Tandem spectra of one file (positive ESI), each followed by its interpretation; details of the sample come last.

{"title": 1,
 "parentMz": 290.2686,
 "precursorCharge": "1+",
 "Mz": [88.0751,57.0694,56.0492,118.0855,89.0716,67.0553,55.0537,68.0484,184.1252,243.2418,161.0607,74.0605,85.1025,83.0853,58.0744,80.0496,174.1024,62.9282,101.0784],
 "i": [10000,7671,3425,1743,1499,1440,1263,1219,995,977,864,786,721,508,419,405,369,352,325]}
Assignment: Ion formula C16H36NO3+; adduct and structure open. Retention 6.4 min.
Annotated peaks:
55.0537: C4H7+
56.0492: C3H6N+
57.0694: C4H9+
67.0553: C5H7+
74.0605: C3H8NO+
80.0496: C5H6N+
83.0853: C6H11+
88.0751: C4H10NO+

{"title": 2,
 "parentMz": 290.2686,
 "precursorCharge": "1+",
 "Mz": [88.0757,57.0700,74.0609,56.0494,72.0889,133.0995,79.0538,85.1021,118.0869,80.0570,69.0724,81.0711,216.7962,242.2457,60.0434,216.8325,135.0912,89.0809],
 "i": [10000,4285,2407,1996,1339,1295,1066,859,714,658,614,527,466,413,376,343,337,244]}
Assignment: Ion formula C16H36NO3+; adduct and structure open. Retention 6.4 min.
Annotated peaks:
56.0494: C3H6N+
57.0700: C4H9+
74.0609: C3H8NO+
79.0538: C6H7+
85.1021: C6H13+
88.0757: C4H10NO+
118.0869: C5H12NO2+

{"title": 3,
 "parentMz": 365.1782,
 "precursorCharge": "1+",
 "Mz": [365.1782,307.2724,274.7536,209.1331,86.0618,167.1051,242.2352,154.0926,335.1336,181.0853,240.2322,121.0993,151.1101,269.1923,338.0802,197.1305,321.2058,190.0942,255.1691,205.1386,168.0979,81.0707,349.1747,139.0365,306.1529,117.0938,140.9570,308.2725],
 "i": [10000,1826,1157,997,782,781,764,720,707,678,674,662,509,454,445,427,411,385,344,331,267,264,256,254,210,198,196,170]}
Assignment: No confident match or formula. Retention 6.4 min.

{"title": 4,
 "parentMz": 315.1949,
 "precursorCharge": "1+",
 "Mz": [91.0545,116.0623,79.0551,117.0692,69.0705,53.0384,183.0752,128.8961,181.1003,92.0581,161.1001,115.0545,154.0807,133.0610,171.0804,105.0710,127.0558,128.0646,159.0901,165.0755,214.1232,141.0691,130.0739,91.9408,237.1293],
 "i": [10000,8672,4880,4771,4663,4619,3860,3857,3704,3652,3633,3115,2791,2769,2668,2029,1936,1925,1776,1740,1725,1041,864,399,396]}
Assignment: Ion formula C20H27O3+; adduct and structure open. Retention 6.5 min.
Annotated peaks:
53.0384: C4H5+
69.0705: C5H9+
79.0551: C6H7+
91.0545: C7H7+
105.0710: C8H9+
115.0545: C9H7+
116.0623: C9H8+•
117.0692: C9H9+
171.0804: C12H11O+

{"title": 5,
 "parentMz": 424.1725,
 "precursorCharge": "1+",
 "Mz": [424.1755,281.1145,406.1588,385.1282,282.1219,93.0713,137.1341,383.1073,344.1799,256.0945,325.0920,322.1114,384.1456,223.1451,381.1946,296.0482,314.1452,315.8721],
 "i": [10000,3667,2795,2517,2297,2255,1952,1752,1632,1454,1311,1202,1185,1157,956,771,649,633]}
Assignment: Unassigned. Retention 6.5 min.

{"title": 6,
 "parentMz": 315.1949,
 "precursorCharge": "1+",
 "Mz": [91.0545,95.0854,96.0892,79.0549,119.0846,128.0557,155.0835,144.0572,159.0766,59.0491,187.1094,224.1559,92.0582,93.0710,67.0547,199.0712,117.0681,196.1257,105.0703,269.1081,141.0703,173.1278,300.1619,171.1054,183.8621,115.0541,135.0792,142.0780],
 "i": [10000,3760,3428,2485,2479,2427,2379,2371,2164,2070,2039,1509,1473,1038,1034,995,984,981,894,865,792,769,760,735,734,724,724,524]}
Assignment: Ion formula C20H27O3+; adduct and structure open. Retention 6.6 min.
Annotated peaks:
59.0491: C3H7O+
67.0547: C5H7+
79.0549: C6H7+
91.0545: C7H7+
93.0710: C7H9+
95.0854: C7H11+
105.0703: C8H9+
115.0541: C9H7+
141.0703: C11H9+
144.0572: C10H8O+•
224.1559: C17H20+•

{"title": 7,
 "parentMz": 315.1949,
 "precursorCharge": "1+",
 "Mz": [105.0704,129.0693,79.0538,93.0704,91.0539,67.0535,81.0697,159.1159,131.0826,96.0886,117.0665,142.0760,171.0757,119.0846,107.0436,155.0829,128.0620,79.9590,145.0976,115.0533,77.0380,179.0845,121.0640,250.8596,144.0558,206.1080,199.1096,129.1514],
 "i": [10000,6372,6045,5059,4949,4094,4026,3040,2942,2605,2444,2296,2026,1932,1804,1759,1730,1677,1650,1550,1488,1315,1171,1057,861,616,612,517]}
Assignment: Ion formula C20H27O3+; adduct and structure open. Retention 6.7 min.
Annotated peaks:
67.0535: C5H7+
77.0380: C6H5+
79.0538: C6H7+
81.0697: C6H9+
91.0539: C7H7+
93.0704: C7H9+
105.0704: C8H9+
128.0620: C10H8+•
129.0693: C10H9+

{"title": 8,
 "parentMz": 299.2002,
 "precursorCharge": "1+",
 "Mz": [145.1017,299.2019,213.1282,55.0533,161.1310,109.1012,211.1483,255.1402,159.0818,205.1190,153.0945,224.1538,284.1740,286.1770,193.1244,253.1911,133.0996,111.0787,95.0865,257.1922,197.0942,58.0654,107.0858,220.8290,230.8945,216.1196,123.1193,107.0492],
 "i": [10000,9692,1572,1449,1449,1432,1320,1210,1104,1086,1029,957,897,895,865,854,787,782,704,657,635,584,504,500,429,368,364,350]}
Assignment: Ion formula C20H27O2+; adduct and structure open. Retention 6.8 min.
Annotated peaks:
95.0865: C7H11+
107.0858: C8H11+
109.1012: C8H13+
145.1017: C11H13+
211.1483: C16H19+ (loss of C4H8O2)
213.1282: C15H17O+ (loss of C5H10O)
299.2019: C20H27O2+ (precursor)

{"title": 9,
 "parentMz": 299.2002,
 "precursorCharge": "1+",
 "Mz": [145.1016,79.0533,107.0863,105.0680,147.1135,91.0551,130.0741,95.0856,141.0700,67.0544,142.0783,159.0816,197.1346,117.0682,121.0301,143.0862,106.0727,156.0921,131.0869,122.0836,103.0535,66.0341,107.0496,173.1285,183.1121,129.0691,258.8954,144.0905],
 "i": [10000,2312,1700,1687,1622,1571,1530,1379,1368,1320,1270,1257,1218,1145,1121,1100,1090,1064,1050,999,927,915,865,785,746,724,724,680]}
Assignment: Ion formula C20H27O2+; adduct and structure open. Retention 6.8 min.
Annotated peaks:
67.0544: C5H7+
91.0551: C7H7+
95.0856: C7H11+
103.0535: C8H7+
107.0496: C7H7O+
107.0863: C8H11+
141.0700: C11H9+
142.0783: C11H10+•
143.0862: C11H11+
145.1016: C11H13+
159.0816: C11H11O+

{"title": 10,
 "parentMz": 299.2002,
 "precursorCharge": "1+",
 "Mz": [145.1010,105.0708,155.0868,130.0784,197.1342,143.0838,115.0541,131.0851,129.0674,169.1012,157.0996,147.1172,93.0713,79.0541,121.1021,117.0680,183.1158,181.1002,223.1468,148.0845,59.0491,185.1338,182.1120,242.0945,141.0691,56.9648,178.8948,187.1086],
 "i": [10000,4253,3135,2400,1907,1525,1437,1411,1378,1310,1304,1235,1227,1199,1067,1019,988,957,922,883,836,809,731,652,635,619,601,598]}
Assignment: Ion formula C20H27O2+; adduct and structure open. Retention 6.9 min.
Annotated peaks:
59.0491: C3H7O+
79.0541: C6H7+
105.0708: C8H9+
115.0541: C9H7+
121.1021: C9H13+
130.0784: C10H10+•
131.0851: C10H11+
145.1010: C11H13+
147.1172: C11H15+
155.0868: C12H11+
169.1012: C13H13+
185.1338: C14H17+

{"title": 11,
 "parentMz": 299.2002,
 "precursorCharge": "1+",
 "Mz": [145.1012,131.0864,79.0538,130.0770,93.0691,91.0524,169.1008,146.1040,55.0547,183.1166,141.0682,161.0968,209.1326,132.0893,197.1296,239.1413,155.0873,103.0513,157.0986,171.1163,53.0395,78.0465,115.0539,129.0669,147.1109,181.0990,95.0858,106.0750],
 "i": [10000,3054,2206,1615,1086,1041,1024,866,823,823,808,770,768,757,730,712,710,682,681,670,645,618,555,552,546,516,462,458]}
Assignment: Ion formula C20H27O2+; adduct and structure open. Retention 6.9 min.
Annotated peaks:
53.0395: C4H5+
55.0547: C4H7+
79.0538: C6H7+
93.0691: C7H9+
95.0858: C7H11+
115.0539: C9H7+
131.0864: C10H11+
145.1012: C11H13+
161.0968: C11H13O+
169.1008: C13H13+
171.1163: C13H15+
183.1166: C14H15+
209.1326: C16H17+ (loss of C4H10O2)

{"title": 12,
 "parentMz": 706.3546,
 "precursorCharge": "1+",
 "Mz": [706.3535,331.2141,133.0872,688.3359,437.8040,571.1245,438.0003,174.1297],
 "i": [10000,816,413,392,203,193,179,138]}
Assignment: Not annotated. Retention 6.9 min.

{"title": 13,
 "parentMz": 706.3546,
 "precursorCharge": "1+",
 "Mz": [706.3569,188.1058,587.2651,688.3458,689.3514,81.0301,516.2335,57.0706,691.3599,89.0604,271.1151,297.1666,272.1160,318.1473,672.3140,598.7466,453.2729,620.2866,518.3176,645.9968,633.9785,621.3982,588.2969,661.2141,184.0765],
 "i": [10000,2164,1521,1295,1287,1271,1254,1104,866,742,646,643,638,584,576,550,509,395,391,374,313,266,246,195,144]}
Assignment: Level 4: C34H46F3N7O6 | [M+H]+. Retention 6.9 min.
Annotated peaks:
57.0706: C4H9+
672.3140: C33H41F3N7O5+ (loss of CH6O)
688.3458: C34H45F3N7O5+ (loss of H2O)
689.3514: C34H46F3N7O5+•
706.3569: C34H47F3N7O6+ (precursor)

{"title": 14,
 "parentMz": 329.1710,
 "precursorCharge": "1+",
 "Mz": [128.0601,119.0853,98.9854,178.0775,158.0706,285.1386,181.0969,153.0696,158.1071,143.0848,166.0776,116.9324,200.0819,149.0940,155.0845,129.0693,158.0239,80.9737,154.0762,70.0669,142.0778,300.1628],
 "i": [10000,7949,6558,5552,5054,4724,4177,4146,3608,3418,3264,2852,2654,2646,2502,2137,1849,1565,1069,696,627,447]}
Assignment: Not annotated. Retention 6.9 min.

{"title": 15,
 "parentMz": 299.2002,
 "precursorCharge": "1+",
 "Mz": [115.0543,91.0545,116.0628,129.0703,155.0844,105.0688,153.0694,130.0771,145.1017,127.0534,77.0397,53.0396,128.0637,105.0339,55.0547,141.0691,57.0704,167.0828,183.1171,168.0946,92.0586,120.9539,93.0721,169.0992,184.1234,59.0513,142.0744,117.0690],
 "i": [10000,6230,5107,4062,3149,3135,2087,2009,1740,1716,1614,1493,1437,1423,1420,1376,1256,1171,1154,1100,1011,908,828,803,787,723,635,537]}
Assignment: Ion formula C20H27O2+; adduct and structure open. Retention 6.9 min.
Annotated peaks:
53.0396: C4H5+
55.0547: C4H7+
57.0704: C4H9+
77.0397: C6H5+
91.0545: C7H7+
105.0339: C7H5O+
115.0543: C9H7+
116.0628: C9H8+•
129.0703: C10H9+
130.0771: C10H10+•
145.1017: C11H13+
153.0694: C12H9+
168.0946: C13H12+•
183.1171: C14H15+

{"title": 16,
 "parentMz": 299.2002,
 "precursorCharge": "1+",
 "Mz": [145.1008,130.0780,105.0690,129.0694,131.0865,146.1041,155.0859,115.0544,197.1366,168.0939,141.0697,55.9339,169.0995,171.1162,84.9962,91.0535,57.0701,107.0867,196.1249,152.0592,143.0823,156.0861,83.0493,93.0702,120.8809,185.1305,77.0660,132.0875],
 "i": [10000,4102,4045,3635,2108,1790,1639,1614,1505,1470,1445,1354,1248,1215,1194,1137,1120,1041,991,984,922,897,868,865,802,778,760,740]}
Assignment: Ion formula C20H27O2+; adduct and structure open. Retention 7.0 min.
Annotated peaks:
57.0701: C4H9+
83.0493: C5H7O+
91.0535: C7H7+
93.0702: C7H9+
107.0867: C8H11+
115.0544: C9H7+
129.0694: C10H9+
130.0780: C10H10+•
131.0865: C10H11+
141.0697: C11H9+
145.1008: C11H13+
155.0859: C12H11+
168.0939: C13H12+•

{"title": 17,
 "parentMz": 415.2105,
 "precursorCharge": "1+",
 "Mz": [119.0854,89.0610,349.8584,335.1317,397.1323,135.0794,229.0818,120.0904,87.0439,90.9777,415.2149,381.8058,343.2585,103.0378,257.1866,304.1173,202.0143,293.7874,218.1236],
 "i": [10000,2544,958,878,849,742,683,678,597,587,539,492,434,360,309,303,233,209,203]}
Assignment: Ion formula C24H31O6+; adduct and structure open. Retention 7.0 min.
Annotated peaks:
87.0439: C4H7O2+
119.0854: C9H11+
415.2149: C24H31O6+ (precursor)

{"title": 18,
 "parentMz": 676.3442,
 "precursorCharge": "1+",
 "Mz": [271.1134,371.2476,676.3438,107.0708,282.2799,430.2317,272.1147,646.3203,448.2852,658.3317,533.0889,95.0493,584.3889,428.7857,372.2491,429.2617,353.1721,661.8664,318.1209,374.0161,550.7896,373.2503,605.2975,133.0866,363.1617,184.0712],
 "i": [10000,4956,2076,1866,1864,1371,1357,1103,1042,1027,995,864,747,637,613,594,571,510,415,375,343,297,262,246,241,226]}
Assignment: Formula only (level 4): ion C33H45F3N7O5+; adduct uncertain. Retention 7.1 min.
Annotated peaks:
95.0493: C6H7O+
107.0708: C4H11O3+
282.2799: C18H36NO+
658.3317: C33H43F3N7O4+ (loss of H2O)
676.3438: C33H45F3N7O5+ (precursor)

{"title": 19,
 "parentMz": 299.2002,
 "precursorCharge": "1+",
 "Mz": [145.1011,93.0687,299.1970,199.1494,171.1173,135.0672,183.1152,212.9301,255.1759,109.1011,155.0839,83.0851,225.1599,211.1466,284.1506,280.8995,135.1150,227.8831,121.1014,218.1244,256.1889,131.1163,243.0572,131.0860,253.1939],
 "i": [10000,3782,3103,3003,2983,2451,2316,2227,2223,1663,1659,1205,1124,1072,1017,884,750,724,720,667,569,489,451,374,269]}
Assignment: Ion formula C20H27O2+; adduct and structure open. Retention 7.1 min.
Annotated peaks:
83.0851: C6H11+
109.1011: C8H13+
121.1014: C9H13+
145.1011: C11H13+
171.1173: C13H15+
199.1494: C15H19+
255.1759: C18H23O+ (loss of C2H4O)

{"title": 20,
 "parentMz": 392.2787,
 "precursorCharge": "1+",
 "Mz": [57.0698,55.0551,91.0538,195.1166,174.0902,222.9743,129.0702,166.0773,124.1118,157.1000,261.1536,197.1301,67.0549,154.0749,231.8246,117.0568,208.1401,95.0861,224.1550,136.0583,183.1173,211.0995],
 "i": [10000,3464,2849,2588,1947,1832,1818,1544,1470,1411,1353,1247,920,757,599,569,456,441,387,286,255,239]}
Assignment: Ion formula C23H38NO4+; adduct and structure open. Retention 7.1 min.
Annotated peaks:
55.0551: C4H7+
57.0698: C4H9+
67.0549: C5H7+
91.0538: C7H7+
95.0861: C7H11+
124.1118: C8H14N+
129.0702: C10H9+
166.0773: C13H10+•
195.1166: C15H15+

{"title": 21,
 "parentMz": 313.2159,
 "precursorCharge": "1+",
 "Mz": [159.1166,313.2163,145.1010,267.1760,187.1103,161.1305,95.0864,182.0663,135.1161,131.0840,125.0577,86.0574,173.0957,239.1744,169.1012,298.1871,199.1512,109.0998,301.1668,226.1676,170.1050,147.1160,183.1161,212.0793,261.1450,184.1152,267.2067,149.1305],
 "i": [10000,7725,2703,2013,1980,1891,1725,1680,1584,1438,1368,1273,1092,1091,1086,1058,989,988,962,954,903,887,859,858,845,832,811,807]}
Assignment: Ion formula C21H29O2+; adduct and structure open. Retention 7.3 min.
Annotated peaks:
95.0864: C7H11+
135.1161: C10H15+
145.1010: C11H13+
159.1166: C12H15+
169.1012: C13H13+
173.0957: C12H13O+
267.1760: C19H23O+ (loss of C2H6O)
313.2163: C21H29O2+ (precursor)

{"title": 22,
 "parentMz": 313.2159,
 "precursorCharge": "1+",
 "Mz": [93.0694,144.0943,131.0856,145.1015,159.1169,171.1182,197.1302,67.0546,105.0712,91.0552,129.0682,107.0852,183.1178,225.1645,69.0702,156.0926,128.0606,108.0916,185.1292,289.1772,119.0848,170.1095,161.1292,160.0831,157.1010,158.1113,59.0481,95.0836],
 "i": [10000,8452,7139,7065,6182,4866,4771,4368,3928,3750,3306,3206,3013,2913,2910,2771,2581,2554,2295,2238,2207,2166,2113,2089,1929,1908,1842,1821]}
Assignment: Ion formula C21H29O2+; adduct and structure open. Retention 7.3 min.
Annotated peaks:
67.0546: C5H7+
69.0702: C5H9+
91.0552: C7H7+
93.0694: C7H9+
107.0852: C8H11+
119.0848: C9H11+
131.0856: C10H11+
144.0943: C11H12+•
145.1015: C11H13+
157.1010: C12H13+
159.1169: C12H15+
170.1095: C13H14+•
171.1182: C13H15+
183.1178: C14H15+
225.1645: C17H21+ (loss of C4H8O2)

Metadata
Source: Tolypocladium inflatum
Acquired on: 6545 Q-TOF LC/MS
Preparation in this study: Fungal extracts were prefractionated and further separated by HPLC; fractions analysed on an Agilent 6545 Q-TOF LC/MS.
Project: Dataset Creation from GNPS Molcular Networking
